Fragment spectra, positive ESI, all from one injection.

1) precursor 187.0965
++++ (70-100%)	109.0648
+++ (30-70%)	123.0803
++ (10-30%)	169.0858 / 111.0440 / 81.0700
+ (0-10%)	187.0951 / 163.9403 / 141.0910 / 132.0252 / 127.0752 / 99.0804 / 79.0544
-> Composition C9H15O4+; not identified further. Retention time: 2.8 min.
Fragment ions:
- 187.0951: precursor
- 169.0858: C9H13O3+ (loss of H2O)
- 141.0910: C8H13O2+ (loss of CH2O2)
- 127.0752: C7H11O2+ (loss of C2H4O2)
- 111.0440: C6H7O2+ (loss of C3H8O2)
- 109.0648: C7H9O+ (loss of C2H6O3)
- 81.0700: C6H9+

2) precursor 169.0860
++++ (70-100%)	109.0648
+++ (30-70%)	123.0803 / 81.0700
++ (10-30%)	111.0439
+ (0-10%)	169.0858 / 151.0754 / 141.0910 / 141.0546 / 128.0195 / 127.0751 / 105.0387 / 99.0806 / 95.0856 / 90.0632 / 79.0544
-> Composition C9H13O3+; not identified further. Retention time: 2.8 min.
Fragment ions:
- 169.0858: precursor
- 141.0910: C8H13O2+ (loss of CO)
- 111.0439: C6H7O2+ (loss of C3H6O)
- 109.0648: C7H9O+ (loss of C2H4O2)
- 81.0700: C6H9+ (loss of C3H4O3)
- 79.0544: C6H7+ (loss of C3H6O3)

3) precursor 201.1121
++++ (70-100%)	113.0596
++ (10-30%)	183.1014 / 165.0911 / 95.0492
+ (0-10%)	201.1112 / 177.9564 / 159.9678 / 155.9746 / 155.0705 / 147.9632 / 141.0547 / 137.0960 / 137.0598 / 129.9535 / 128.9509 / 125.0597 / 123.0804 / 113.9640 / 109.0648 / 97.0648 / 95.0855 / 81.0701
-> Composition C10H17O4+; not identified further. Retention time: 2.8 min.
Fragment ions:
- 201.1112: precursor
- 183.1014: C10H15O3+ (loss of H2O)
- 165.0911: C10H13O2+ (loss of 2 H2O)
- 155.0705: C8H11O3+ (loss of C2H6O)
- 141.0547: C7H9O3+ (loss of C3H8O)
- 137.0960: C9H13O+ (loss of CH2O2 + H2O)
- 137.0598: C8H9O2+ (loss of C2H8O2)
- 113.0596: C6H9O2+ (loss of C4H8O2)
- 97.0648: C6H9O+
- 95.0855: C7H11+
- 95.0492: C6H7O+

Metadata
MS platform: Q Exactive
Run type: blank
Study: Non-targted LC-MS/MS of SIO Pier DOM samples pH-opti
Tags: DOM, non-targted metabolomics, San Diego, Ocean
